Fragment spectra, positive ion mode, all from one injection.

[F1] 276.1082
{"mz_array": [81.0344, 84.0453, 96.0451, 98.9847, 126.0556, 138.0554, 144.0657, 168.0657, 186.0766, 276.1081], "intensity_array": [29, 39, 11, 6, 53, 100, 25, 13, 18, 12], "assignment": ["C5H5O+", "C4H6NO+", "C5H6NO+", "", "C6H8NO2+", "C7H8NO2+", "C6H10NO3+", "C8H10NO3+", "C8H12NO4+ (loss of C3H6O3)", "C11H18NO7+ precursor"]}
-> The ion is C11H18NO7+. Likely class: Organooxygen compounds. RT 29 s.

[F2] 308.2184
{"mz_array": [70.0659, 72.0816, 84.0815, 98.0972, 112.1127, 129.1391, 198.1128, 216.1236, 234.1342, 308.2187], "intensity_array": [6, 29, 41, 8, 62, 40, 8, 35, 15, 100], "assignment": ["C4H8N+", "C4H10N+", "C5H10N+", "C6H12N+", "C7H14N+", "C7H17N2+", "C10H16NO3+", "C10H18NO4+ (loss of C3H12N2O)", "C10H20NO5+ (loss of C3H10N2)", "C13H30N3O5+ precursor"]}
-> C13H30N3O5+; most likely C13H29N3O5 as [M+H]+. No structure assigned. Likely class: Organooxygen compounds. RT 30 s.

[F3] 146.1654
{"mz_array": [58.0660, 72.0816, 73.0849, 75.0925, 84.0815, 112.1127, 113.1161, 129.1391, 146.1655], "intensity_array": [6, 100, 7, 7, 5, 23, 3, 13, 12], "assignment": ["C3H8N+ (loss of C4H12N2)", "C4H10N+ (*CCCCN)", "", "C3H11N2+ (loss of C4H9N)", "", "", "", "C7H17N2+ (loss of NH3)", "C7H20N3+ precursor"]}
-> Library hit: spermidine; C7H19N3; [M+H]+; NCCCCNCCCN. (Organic nitrogen compounds > Organonitrogen compounds). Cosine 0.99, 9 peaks. RT 31 s.

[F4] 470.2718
{"mz_array": [72.0816, 84.0815, 98.0971, 112.1127, 129.1392, 198.1130, 216.1238, 232.1183, 234.1344, 470.2724], "intensity_array": [12, 57, 11, 25, 10, 9, 29, 14, 12, 100], "assignment": ["C4H10N+", "C5H10N+", "C6H12N+", "C7H14N+", "C7H17N2+", "C10H16NO3+", "C10H18NO4+", "C10H18NO5+", "C10H20NO5+", "C19H40N3O10+ precursor"]}
-> C19H40N3O10+; most likely C19H39N3O10 as [M+H]+. No structure assigned. Likely class: Organooxygen compounds. RT 32 s.
Candidates for C19H39N3O10 [M+H]+, with the chance of each: 0.11 O=C(CNCCCCNCCCNCC(=O)C(O)C(O)C(O)CO)C(O)C(O)C(O)CO; 0.03 NCCCNCCCCNCC(=O)C(O)C(OC1OC(CO)C(O)C(O)C1O)C(O)CO (in silico); 0.86 other

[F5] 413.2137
{"mz_array": [70.0659, 72.0816, 84.0815, 114.0919, 198.1129, 216.1236, 217.1270, 234.1342, 395.2038, 413.2141], "intensity_array": [12, 35, 34, 8, 29, 93, 12, 22, 8, 100], "assignment": ["C4H8N+", "C4H10N+", "C5H10N+", "C6H12NO+", "C10H16NO3+", "C10H18NO4+", "", "C10H20NO5+", "C16H31N2O9+ (loss of H2O)", "C16H33N2O10+ precursor"]}
-> C16H33N2O10+; most likely C16H32N2O10 as [M+H]+. No structure assigned. RT 33 s.

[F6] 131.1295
{"mz_array": [60.0566, 72.0452, 72.0816, 73.0849, 86.0609, 97.0766, 104.0200, 114.1032, 131.1296], "intensity_array": [33, 3, 100, 7, 2, 6, 2, 30, 17], "assignment": ["", "", "C4H10N+ (*CCCCN)", "", "", "", "", "C5H12N3+ (loss of NH3)", "C5H15N4+ precursor"]}
-> C5H14N4, seen as [M+H]+. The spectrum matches Agmatine, N=C(N)NCCCCN (MSI level 2). Compound class: Organonitrogen compounds. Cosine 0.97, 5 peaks. RT 39 s.

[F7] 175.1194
{"mz_array": [60.0566, 70.0660, 72.0816, 84.0815, 116.0712, 130.0870, 130.0981, 132.0215, 158.0932, 175.1197], "intensity_array": [46, 100, 13, 72, 44, 40, 19, 24, 11, 49], "assignment": ["", "C4H8N+", "C4H10N+", "C5H10N+ (loss of CH5N3O2)", "C5H10NO2+ (*CCCC(N)C(=O)O)", "", "C5H12N3O+ (loss of CH3NO)", "", "C6H12N3O2+ (loss of NH3)", "C6H15N4O2+ precursor"]}
-> Arginine, NC(N)=NCCCC(N)C(=O)O; C6H14N4O2, [M+H]+. No standard was run. Likely class: Carboxylic acids and derivatives. RT 39 s.
Candidates for C6H14N4O2 [M+H]+, with the chance of each: 0.92 Arginine, NC(N)=NCCCC(N)C(=O)O; 0.08 other

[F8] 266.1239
{"mz_array": [86.0608, 87.0448, 97.0291, 98.0607, 116.0712, 182.0818, 230.1029, 248.1135, 249.1169, 266.1244], "intensity_array": [14, 23, 10, 32, 15, 10, 20, 100, 16, 23], "assignment": ["C4H8NO+", "C4H7O2+", "C5H5O2+", "C5H8NO+", "C5H10NO2+", "C9H12NO3+ (loss of CH8O4)", "C10H16NO5+ (loss of 2 H2O)", "C10H18NO6+ (loss of H2O)", "", "C10H20NO7+ precursor"]}
-> The ion is C10H20NO7+. Likely class: Carboxylic acids and derivatives. RT 41 s.

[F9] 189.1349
{"mz_array": [60.0817, 70.0660, 74.0721, 84.0815, 85.0292, 115.0873, 116.0712, 130.0505, 144.1136, 189.1352], "intensity_array": [20, 100, 49, 18, 12, 10, 61, 10, 24, 67], "assignment": ["", "C4H8N+", "", "", "", "C5H11N2O+ (loss of C2H6N2O)", "C5H10NO2+ (loss of C2H7N3)", "", "C6H14N3O+ (loss of CH3NO)", "C7H17N4O2+ precursor"]}
-> Level 3: C7H16N4O2 | [M+H]+ | Targinine or isomer | CN=C(N)NCCCC(N)C(=O)O. Belongs to Carboxylic acids and derivatives. RT 41 s.

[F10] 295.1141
{"mz_array": [87.0561, 97.0292, 122.0606, 194.0454, 211.0719, 259.0933, 260.0745, 277.1037, 278.0879, 278.1240], "intensity_array": [34, 25, 17, 37, 94, 100, 24, 28, 51, 35], "assignment": ["C3H7N2O+", "C5H5O2+", "C7H8NO+", "C9H8NO4+", "C9H11N2O4+ (loss of CH8O4)", "C10H15N2O6+ (loss of 2 H2O)", "", "C10H17N2O7+ (loss of H2O)", "C10H16NO8+ (loss of NH3)", ""]}
-> C10H19N2O8+; most likely C10H18N2O8 as [M+H]+. No structure assigned. RT 41 s.
Candidates for C10H18N2O8 [M+H]+, with the chance of each: 0.19 Fructose-asparagine, NC(=O)CC(NCC(=O)C(O)C(O)C(O)CO)C(=O)O; 0.03 NC(=O)CC(NC(C=O)C(O)C(O)C(O)CO)C(=O)O (in silico); 0.78 other

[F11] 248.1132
{"mz_array": [86.0608, 87.0448, 97.0291, 98.0607, 116.0712, 128.0711, 182.0817, 194.0818, 230.1030, 248.1135], "intensity_array": [21, 35, 20, 47, 16, 11, 17, 7, 31, 100], "assignment": ["C4H8NO+", "C4H7O2+", "C5H5O2+", "C5H8NO+", "C5H10NO2+", "C6H10NO2+", "C9H12NO3+ (loss of CH6O3)", "C10H12NO3+ (loss of 3 H2O)", "C10H16NO5+ (loss of H2O)", "C10H18NO6+ precursor"]}
-> The ion is C10H18NO6+. Likely class: Carboxylic acids and derivatives. RT 41 s.

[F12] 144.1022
{"mz_array": [58.0660, 69.0344, 84.0815, 84.9605, 85.0292, 86.0608, 97.0292, 99.0448, 127.0395, 144.1023], "intensity_array": [4, 6, 3, 2, 12, 7, 4, 4, 2, 100], "assignment": ["C3H8N+ (loss of C4H6O2)", "C4H5O+ (loss of C3H9NO)", "C5H10N+ (loss of C2H4O2)", "", "C4H5O2+ (loss of C3H9N)", "C4H8NO+ (loss of C3H6O)", "", "C5H7O2+ (loss of C2H7N)", "", "C7H14NO2+ precursor"]}
-> The ion is C7H14NO2+. RT 43 s.

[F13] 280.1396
{"mz_array": [72.0816, 84.0816, 102.0920, 118.0868, 130.0868, 198.1131, 216.1237, 244.1187, 262.1293, 263.1327], "intensity_array": [31, 22, 10, 20, 24, 13, 49, 34, 100, 15], "assignment": ["C4H10N+", "C5H10N+", "C5H12NO+", "C5H12NO2+", "C6H12NO2+", "C10H16NO3+ (loss of CH6O4)", "C10H18NO4+ (loss of CH2O2 + H2O)", "C11H18NO5+ (loss of 2 H2O)", "C11H20NO6+ (loss of H2O)", ""]}
-> Level 3: related to the [M+H]+ ion of a known compound, CC(C)(C)C(N)C(=O)OCC(=O)C(O)C(O)C(O)CO, with -CH2 (-14.0157 Da). (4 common, 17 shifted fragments) Formula C11H21NO7, [M+H]+. Treat the relationship as a lead only. RT 45 s.

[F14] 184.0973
{"mz_array": [73.0293, 74.0245, 80.0503, 95.0499, 121.0654, 126.0555, 138.0919, 140.0347, 167.0707, 184.0973], "intensity_array": [26, 16, 33, 15, 12, 100, 49, 13, 25, 68], "assignment": ["C3H5O2+", "C2H4NO2+", "C5H6N+", "C6H7O+ (loss of C3H7NO2)", "C8H9O+ (loss of CH5NO2)", "C6H8NO2+ (loss of C3H6O)", "C8H12NO+ (loss of CH2O2)", "C6H6NO3+ (loss of C3H8)", "C9H11O3+ (loss of NH3)", "C9H14NO3+ precursor"]}
-> The ion is C9H14NO3+. Likely class: Carboxylic acids and derivatives. RT 46 s.

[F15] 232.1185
{"mz_array": [70.0661, 84.0451, 84.0815, 86.0607, 87.0448, 98.0608, 104.0712, 186.1132, 214.1075, 232.1185], "intensity_array": [17, 21, 24, 19, 31, 19, 27, 23, 40, 100], "assignment": ["C4H8N+", "C4H6NO+", "C5H10N+", "C4H8NO+", "C4H7O2+", "C5H8NO+", "C4H10NO2+", "C9H16NO3+ (loss of CH2O2)", "C10H16NO4+ (loss of H2O)", "C10H18NO5+ precursor"]}
-> The ion is C10H18NO5+. RT 46 s.

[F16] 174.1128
{"mz_array": [70.0660, 86.0608, 87.0448, 88.0764, 110.0971, 112.0763, 114.0555, 138.0918, 156.1024, 174.1130], "intensity_array": [57, 38, 100, 48, 32, 25, 63, 46, 70, 84], "assignment": ["C4H8N+", "C4H8NO+ (loss of C4H8O2)", "C4H7O2+ (loss of C4H9NO)", "C4H10NO+ (loss of C4H6O2)", "C7H12N+ (loss of CH2O2 + H2O)", "C6H10NO+ (loss of C2H6O2)", "C5H8NO2+ (loss of C3H8O)", "C8H12NO+ (loss of 2 H2O)", "C8H14NO2+ (loss of H2O)", "C8H16NO3+ precursor"]}
-> The ion is C8H16NO3+. RT 47 s.

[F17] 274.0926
{"mz_array": [84.0452, 97.0292, 109.0291, 114.0555, 130.0504, 142.0504, 192.0660, 226.0716, 238.0717, 256.0825], "intensity_array": [38, 99, 18, 20, 100, 22, 21, 22, 58, 28], "assignment": ["C4H6NO+", "C5H5O2+", "C6H5O2+", "C5H8NO2+", "C5H8NO3+", "C6H8NO3+", "C10H10NO3+ (loss of CH6O4)", "C10H12NO5+ (loss of CH4O2)", "C11H12NO5+ (loss of 2 H2O)", "C11H14NO6+ (loss of H2O)"]}
-> The ion is C11H16NO7+. Likely class: Carboxylic acids and derivatives. RT 47 s.
Candidates for C11H17NO8 [M+H-H2O]+, with the chance of each: 0.12 N-Fructosyl pyroglutamate, O=C(O)C1CCC(=O)N1CC1(O)OC(CO)C(O)C1O; 0.07 O=C(O)C1CCC(=O)N1CC1(O)OCC(O)C(O)C1O; 0.04 O=C(CN1C(=O)CCC1C(=O)O)C(O)C(O)C(O)CO; 0.77 other

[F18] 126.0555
{"mz_array": [69.0344, 80.0502, 81.0343, 81.0454, 84.0816, 84.9605, 108.0450, 109.0291, 109.0483, 126.0555], "intensity_array": [7, 5, 5, 3, 2, 3, 100, 5, 12, 86], "assignment": ["C4H5O+ (loss of C2H3NO)", "C5H6N+ (loss of CH2O2)", "C5H5O+ (loss of CH3NO)", "", "", "", "C6H6NO+ (loss of H2O)", "C6H5O2+ (loss of NH3)", "", "C6H8NO2+ precursor"]}
-> The ion is C6H8NO2+. RT 47 s.

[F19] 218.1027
{"mz_array": [84.0452, 126.0918, 130.0504, 130.0868, 148.0609, 154.0867, 172.0973, 200.0909, 200.1286, 218.1033], "intensity_array": [35, 41, 23, 18, 36, 100, 51, 17, 30, 57], "assignment": ["C4H6NO+", "C7H12NO+ (loss of C2H4O4)", "C5H8NO3+ (loss of C4H8O2)", "C6H12NO2+ (loss of C3H4O3)", "C5H10NO4+ (loss of C4H6O)", "C8H12NO2+ (loss of CH2O2 + H2O)", "C8H14NO3+ (loss of CH2O2)", "", "", "C9H16NO5+ precursor"]}
-> C9H16NO5+; most likely C9H15NO5 as [M+H]+. No structure assigned. Likely class: Carboxylic acids and derivatives. RT 47 s.
Candidates for C9H15NO5 [M+H]+, with the chance of each: 0.18 CC(=O)C(C)NC(CCC(=O)O)C(=O)O (in silico); 0.82 other

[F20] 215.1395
{"mz_array": [70.0660, 72.0816, 73.0850, 84.0816, 87.0447, 134.0604, 156.1024, 198.0759, 198.1242, 215.1396], "intensity_array": [14, 100, 5, 4, 4, 2, 19, 2, 4, 36], "assignment": ["C4H8N+", "C4H10N+", "", "", "C4H7O2+", "", "C8H14NO2+ (loss of C2H5NO)", "", "", "C10H19N2O3+ precursor"]}
-> The ion is C10H19N2O3+. Likely class: Carboxylic acids and derivatives. RT 49 s.

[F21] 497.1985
{"mz_array": [84.0452, 96.0451, 126.0555, 138.0554, 139.0591, 144.0660, 168.0661, 186.0765, 204.0873, 276.1088], "intensity_array": [29, 9, 52, 100, 7, 18, 17, 19, 30, 52], "assignment": ["C4H6NO+", "", "C6H8NO2+", "C7H8NO2+", "", "C6H10NO3+", "C8H10NO3+", "C8H12NO4+", "C8H14NO5+ HexNAc oxonium", "C11H18NO7+ (*C1C(CO)OC(O)C(NC(C)=O)C1OC(C)C(=O)O)"]}
-> Level 2: (NAG)(NAM)-None | C19H32N2O13 | [M+H]+ | CC(=O)NC1C(OC2C(CO)OC(O)C(NC(C)=O)C2OC(C)C(=O)O)OC(CO)C(O)C1O. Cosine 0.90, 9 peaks. RT 50 s.

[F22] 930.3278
{"mz_array": [69.0344, 85.0292, 97.0293, 109.0290, 127.0396, 145.0499, 163.0607, 187.0608, 205.0710, 247.0819], "intensity_array": [25, 68, 26, 61, 71, 31, 38, 100, 65, 23], "assignment": ["C4H5O+", "C4H5O2+", "C5H5O2+", "C6H5O2+", "C6H7O3+", "C6H9O4+", "C6H11O5+", "C8H11O5+", "C8H13O6+", "C10H15O7+"]}
-> C34H60NO28+; most likely C34H56O28 as [M+NH4]+. No structure assigned. Likely class: Organooxygen compounds. RT 51 s.

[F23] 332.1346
{"mz_array": [84.0816, 108.0814, 124.0762, 130.0868, 136.0762, 152.0710, 170.0813, 267.1350, 314.1243, 332.1346], "intensity_array": [16, 86, 9, 16, 10, 65, 10, 12, 26, 100], "assignment": ["C5H10N+", "C7H10N+", "C7H10NO+", "C6H12NO2+", "C8H10NO+", "C8H10NO2+", "C8H12NO3+", "", "C14H20NO7+ (loss of H2O)", "C14H22NO8+ precursor"]}
-> The ion is C14H22NO8+. Likely class: Pyridines and derivatives. RT 51 s.

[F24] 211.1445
{"mz_array": [87.0448, 108.0450, 110.0607, 111.0923, 152.0711, 169.0977, 176.0711, 176.1074, 194.0810, 211.1449], "intensity_array": [52, 58, 100, 70, 56, 46, 43, 42, 54, 94], "assignment": ["C4H7O2+", "C6H6NO+", "C6H8NO+", "C6H11N2+", "C8H10NO2+ (loss of C3H9N)", "C8H13N2O2+ (loss of C3H6)", "", "C11H14NO+ (loss of H2O + NH3)", "", "C11H19N2O2+ precursor"]}
-> The ion is C11H19N2O2+. RT 52 s.

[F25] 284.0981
{"mz_array": [85.0292, 87.0448, 97.0292, 105.0189, 109.0291, 123.0923, 127.0395, 138.0555, 145.0500, 249.0619], "intensity_array": [59, 45, 100, 36, 60, 34, 90, 44, 41, 52], "assignment": ["C4H5O2+", "C4H7O2+", "C5H5O2+", "C3H5O4+", "C6H5O2+", "", "C6H7O3+", "", "C6H9O4+", "C9H13O8+ (loss of H2O + NH3)"]}
-> The ion is C9H18NO9+. RT 52 s.

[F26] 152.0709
{"mz_array": [71.0500, 79.0551, 107.0610, 108.0451, 124.0763, 125.0715, 134.0605, 135.0639, 135.0919, 152.0709], "intensity_array": [21, 6, 10, 16, 12, 12, 100, 16, 9, 59], "assignment": ["C4H7O+ (loss of C4H3NO)", "C6H7+ (loss of C2H3NO2)", "", "C6H6NO+ (loss of C2H4O)", "C7H10NO+ (loss of CO)", "", "C8H8NO+ (loss of H2O)", "", "", "C8H10NO2+ precursor"]}
-> The ion is C8H10NO2+. RT 55 s.

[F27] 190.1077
{"mz_array": [87.0448, 98.0608, 112.0763, 126.0919, 127.0953, 130.0504, 130.0868, 131.0539, 154.0867, 190.1081], "intensity_array": [94, 14, 40, 39, 16, 17, 69, 20, 26, 100], "assignment": ["C4H7O2+", "C5H8NO+ (loss of C3H8O3)", "C6H10NO+ (loss of C2H6O3)", "C7H12NO+ (loss of CH2O2 + H2O)", "", "C5H8NO3+ (loss of C3H8O)", "C6H12NO2+ (loss of C2H4O2)", "", "C8H12NO2+ (loss of 2 H2O)", "C8H16NO4+ precursor"]}
-> The ion is C8H16NO4+. RT 55 s.

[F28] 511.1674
{"mz_array": [69.0343, 81.0343, 85.0292, 97.0292, 109.0291, 127.0396, 139.0394, 171.0656, 187.0607, 349.1147], "intensity_array": [36, 36, 100, 36, 23, 59, 28, 52, 97, 18], "assignment": ["C4H5O+", "C5H5O+", "C4H5O2+", "C5H5O2+", "C6H5O2+", "C6H7O3+", "C7H7O3+", "C8H11O4+", "C8H11O5+", "C14H21O10+"]}
-> The ion is C20H31O15+. RT 56 s.

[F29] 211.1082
{"mz_array": [86.0608, 87.0448, 108.0451, 110.0607, 126.0555, 127.0872, 136.0398, 137.0603, 194.0814, 211.1080], "intensity_array": [88, 95, 100, 51, 51, 25, 27, 95, 71, 99], "assignment": ["C4H8NO+", "C4H7O2+", "C6H6NO+", "C6H8NO+", "C6H8NO2+ (loss of C4H7NO)", "C6H11N2O+ (loss of C4H4O2)", "C7H6NO2+ (loss of C3H9NO)", "C8H9O2+ (loss of C2H6N2O)", "C10H12NO3+ (loss of NH3)", "C10H15N2O3+ precursor"]}
-> The ion is C10H15N2O3+. RT 57 s.

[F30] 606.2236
{"mz_array": [69.0343, 85.0291, 97.0291, 109.0290, 127.0395, 130.0981, 145.0502, 163.0605, 187.0607, 205.0716], "intensity_array": [27, 56, 7, 33, 33, 6, 6, 24, 100, 70], "assignment": ["C4H5O+", "C4H5O2+", "C5H5O2+", "C6H5O2+", "C6H7O3+", "", "C6H9O4+", "C6H11O5+", "C8H11O5+", "C8H13O6+"]}
-> C22H40NO18+; most likely C22H36O18 as [M+NH4]+. No structure assigned. Likely class: Organooxygen compounds. RT 57 s.

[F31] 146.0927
{"mz_array": [55.0552, 60.0565, 84.0816, 86.0608, 87.0448, 101.0604, 104.0714, 128.0826, 128.1074, 146.0929], "intensity_array": [10, 18, 14, 51, 71, 38, 18, 12, 13, 100], "assignment": ["", "", "", "C4H8NO+ (loss of CH4N2O)", "C4H7O2+ (loss of CH5N3)", "", "C4H10NO2+ (loss of CH2N2)", "C5H10N3O+ (loss of H2O)", "", "C5H12N3O2+ precursor"]}
-> [M+H]+ of C5H11N3O2. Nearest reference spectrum 4-guanidinobutanoic acid, N=C(N)NCCCC(=O)O; the fit is partial, so an isomer is as likely. Class: Organic acids and derivatives > Carboxylic acids and derivatives. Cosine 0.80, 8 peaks. RT 58 s.

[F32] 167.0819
{"mz_array": [73.0292, 74.0245, 83.0611, 96.0451, 105.0705, 110.0719, 122.0607, 122.0970, 125.0715, 150.0548], "intensity_array": [11, 95, 9, 100, 8, 8, 30, 23, 11, 36], "assignment": ["C3H5O2+ (loss of C5H6N2)", "C2H4NO2+ (loss of C6H7N)", "C4H7N2+ (loss of C4H4O2)", "C5H6NO+ (loss of C3H5NO)", "", "", "C7H8NO+ (loss of CH3NO)", "", "C6H9N2O+ (loss of C2H2O)", "C8H8NO2+ (loss of NH3)"]}
-> The ion is C8H11N2O2+. RT 58 s.

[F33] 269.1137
{"mz_array": [85.0292, 97.0292, 108.0451, 126.0555, 127.0395, 141.1028, 145.0500, 211.1082, 252.0862, 269.1141], "intensity_array": [88, 31, 25, 52, 32, 26, 46, 36, 27, 100], "assignment": ["C4H5O2+", "C5H5O2+", "C6H6NO+", "C6H8NO2+", "C6H7O3+", "C7H13N2O+", "C6H9O4+", "C10H15N2O3+ (loss of C2H2O2)", "", "C12H17N2O5+ precursor"]}
-> The ion is C12H17N2O5+. RT 59 s.

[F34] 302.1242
{"mz_array": [70.0660, 84.0816, 97.0292, 111.0447, 123.0446, 141.1027, 162.0765, 284.1138, 285.1102, 302.1253], "intensity_array": [55, 31, 21, 34, 100, 27, 69, 30, 25, 68], "assignment": ["C4H8N+", "C5H10N+", "C5H5O2+", "C6H7O2+", "C7H7O2+", "", "C6H12NO4+", "C13H18NO6+ (loss of H2O)", "", "C13H20NO7+ precursor"]}
-> The ion is C13H20NO7+. RT 59 s.

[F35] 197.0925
{"mz_array": [106.0657, 124.0763, 134.0605, 152.0711, 154.0868, 162.0553, 180.0660, 197.0910], "intensity_array": [8, 5, 64, 15, 2, 100, 61, 3], "assignment": ["C7H8N+ (loss of C2H5NO3)", "C7H10NO+ (loss of C2H3NO2)", "C8H8NO+ (loss of CH5NO2)", "C8H10NO2+ (loss of CH3NO)", "", "C9H8NO2+ (loss of H2O + NH3)", "C9H10NO3+ (loss of NH3)", "C9H13N2O3+ precursor"]}
-> The ion is C9H13N2O3+. RT 61 s.

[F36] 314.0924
{"mz_array": [97.0292, 98.0326, 136.0623, 137.0672, 143.0166, 164.0572, 164.0710, 179.0377, 296.0811, 314.0929], "intensity_array": [59, 4, 100, 4, 4, 8, 4, 5, 4, 29], "assignment": ["C5H5O2+", "", "C5H6N5+", "", "C6H7O2S+", "C6H6N5O+", "", "", "", "C11H16N5O4S+ precursor"]}
-> C11H15N5O4S, [M+H]+: 5'-Deoxy-5'-(methylsulfinyl)adenosine or an isomer (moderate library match). CS(=O)CC1OC(n2cnc3c(N)ncnc32)C(O)C1O. Belongs to Nucleosides, nucleotides, and analogues > 5'-deoxyribonucleosides. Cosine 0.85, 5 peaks. RT 62 s.

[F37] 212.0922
{"mz_array": [87.0448, 88.0482, 97.0293, 98.0609, 108.0451, 109.0484, 126.0556, 127.0590, 194.0818, 212.0925], "intensity_array": [100, 5, 4, 6, 70, 6, 83, 8, 15, 66], "assignment": ["C4H7O2+", "", "", "C5H8NO+", "C6H6NO+", "", "C6H8NO2+ (loss of C4H6O2)", "", "C10H12NO3+ (loss of H2O)", "C10H14NO4+ precursor"]}
-> The ion is C10H14NO4+. RT 62 s.

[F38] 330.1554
{"mz_array": [86.0608, 97.0292, 107.0498, 158.0817, 173.0453, 188.0924, 206.1029, 312.1451, 313.1474, 330.1568], "intensity_array": [18, 9, 100, 9, 11, 21, 31, 45, 7, 19], "assignment": ["C4H8NO+", "C5H5O2+", "C7H7O+", "C7H12NO3+", "C7H9O5+", "C8H14NO4+", "C8H16NO5+", "C15H22NO6+ (loss of H2O)", "", "C15H24NO7+ precursor"]}
-> The ion is C15H24NO7+. RT 63 s.

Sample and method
Source: Cyrtopodium glutiniferum
Acquired on: Q Exactive Plus
Preparation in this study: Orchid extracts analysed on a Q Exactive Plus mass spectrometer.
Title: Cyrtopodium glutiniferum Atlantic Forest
